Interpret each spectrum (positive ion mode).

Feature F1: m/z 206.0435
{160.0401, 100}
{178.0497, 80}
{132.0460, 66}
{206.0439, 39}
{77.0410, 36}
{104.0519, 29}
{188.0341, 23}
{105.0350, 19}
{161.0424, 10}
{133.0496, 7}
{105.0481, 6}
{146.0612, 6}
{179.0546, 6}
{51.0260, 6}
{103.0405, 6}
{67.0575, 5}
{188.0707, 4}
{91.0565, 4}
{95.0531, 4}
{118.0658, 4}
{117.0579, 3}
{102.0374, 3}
Likely formula C10H7NO4 ([M+H]+, ion C10H8NO4+). (p = 0.97). It comes off at 3.2 min.
Peak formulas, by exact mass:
  206.0439: C10H8NO4+ precursor
  188.0341: C10H6NO3+ (loss of H2O)
  178.0497: C9H8NO3+ (loss of CO)
  160.0401: C9H6NO2+ (loss of CH2O2)
  132.0460: C8H6NO+ (loss of C2H2O3)
  105.0350: C7H5O+
Chance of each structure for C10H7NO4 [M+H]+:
  xanthurenic acid, O=C(O)c1cc(O)c2cccc(O)c2n1 (0.30)
  6-hydroxykynurenic acid, O=C(O)c1cc(=O)c2cc(O)ccc2[nH]1 (0.10)
  5-hydroxy-1-oxo-2H-isoquinoline-3-carboxylic acid, O=C(O)c1cc2c(O)cccc2c(=O)[nH]1 (0.03)
  not listed (0.57)

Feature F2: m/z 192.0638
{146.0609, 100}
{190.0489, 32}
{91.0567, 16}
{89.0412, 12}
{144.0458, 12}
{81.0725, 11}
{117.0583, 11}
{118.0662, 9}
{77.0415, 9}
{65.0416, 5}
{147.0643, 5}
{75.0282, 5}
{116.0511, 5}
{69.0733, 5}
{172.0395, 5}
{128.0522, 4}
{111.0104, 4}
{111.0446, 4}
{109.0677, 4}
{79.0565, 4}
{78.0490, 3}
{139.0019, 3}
Likely formula C10H9NO3 ([M+H]+, ion C10H10NO3+). (p = 0.92). It comes off at 3.4 min.
Peak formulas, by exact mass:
  146.0609: C9H8NO+ (loss of CH2O2)
  144.0458: C9H6NO+ (loss of CH4O2)
  118.0662: C8H8N+ (loss of C2H2O3)
  117.0583: C8H7N+•
  116.0511: C8H6N+ (loss of C2H4O3)

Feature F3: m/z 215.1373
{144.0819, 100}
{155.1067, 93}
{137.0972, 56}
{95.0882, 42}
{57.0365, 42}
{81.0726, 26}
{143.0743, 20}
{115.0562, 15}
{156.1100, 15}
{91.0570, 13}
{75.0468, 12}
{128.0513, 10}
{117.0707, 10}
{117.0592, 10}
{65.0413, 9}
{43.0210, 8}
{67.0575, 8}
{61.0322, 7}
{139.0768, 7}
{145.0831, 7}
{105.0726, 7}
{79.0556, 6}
Likely formula C10H18N2O3 ([M+H]+, ion C10H19N2O3+). (p = 0.91). It comes off at 3.6 min.
Peak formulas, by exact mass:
  155.1067: C9H15O2+ (loss of CH4N2O)
  144.0819: C10H10N+ (loss of H9NO3)
  143.0743: C10H9N+•
  139.0768: C8H11O2+ (loss of C2H8N2O)
  137.0972: C9H13O+ (loss of CH6N2O2)
  117.0707: C9H9+ (loss of CH10N2O3)
  79.0556: C6H7+
Chance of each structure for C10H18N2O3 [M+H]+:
  Dethiobiotin, CC1NC(=O)NC1CCCCCC(=O)O (0.23)
  not listed (0.77)

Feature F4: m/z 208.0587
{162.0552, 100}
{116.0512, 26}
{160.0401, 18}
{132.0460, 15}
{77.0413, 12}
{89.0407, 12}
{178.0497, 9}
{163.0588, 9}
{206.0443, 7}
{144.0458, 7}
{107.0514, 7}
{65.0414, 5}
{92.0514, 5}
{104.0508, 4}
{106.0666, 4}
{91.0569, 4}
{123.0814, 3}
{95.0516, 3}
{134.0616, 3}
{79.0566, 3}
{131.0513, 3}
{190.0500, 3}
Likely formula C10H9NO4 ([M+H]+, ion C10H10NO4+). (p = 0.95). It comes off at 3.6 min.
Peak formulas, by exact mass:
  178.0497: C9H8NO3+ (loss of CH2O)
  162.0552: C9H8NO2+ (loss of CH2O2)
  160.0401: C9H6NO2+ (loss of CH4O2)
  144.0458: C9H6NO+ (loss of CH2O2 + H2O)
  132.0460: C8H6NO+ (loss of C2H4O3)
  116.0512: C8H6N+ (loss of C2H4O4)
  106.0666: C7H8N+
  104.0508: C7H6N+
Chance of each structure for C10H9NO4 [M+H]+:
  JS-1, O=C(O)C1Cc2cc(O)c(O)cc2C=N1 (0.06)
  6,7-dihydro-5H-[1,3]dioxolo[4,5-f]indole-6-carboxylic acid, O=C(O)C1Cc2cc3c(cc2N1)OCO3 (0.05)
  not listed (0.89)

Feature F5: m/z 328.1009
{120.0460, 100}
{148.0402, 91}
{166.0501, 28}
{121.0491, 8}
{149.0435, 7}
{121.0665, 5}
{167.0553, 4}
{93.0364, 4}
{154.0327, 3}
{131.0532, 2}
Likely formula C14H17NO8 ([M+H]+, ion C14H18NO8+). (p = 0.98). It comes off at 3.7 min.
Peak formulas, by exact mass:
  166.0501: C8H8NO3+
  148.0402: C8H6NO2+
  121.0665: C8H9O+
  120.0460: C7H6NO+
Chance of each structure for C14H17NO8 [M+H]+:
  HBOA + O-Hex, O=C1Nc2ccccc2OC1OC1OC(CO)C(O)C(O)C1O (0.37)
  O=C1Oc2ccccc2NC1OC1OC(CO)C(O)C(O)C1O (0.11)
  not listed (0.52)

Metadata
Organism or sample type: Mus musculus
Mass spectrometer: impact II
Method: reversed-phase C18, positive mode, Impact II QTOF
Title: Analysis of dietary 13C6 isotope tracing through untargeted metabolomics - Reversephasepositive part
Tags: Kidney
MassIVE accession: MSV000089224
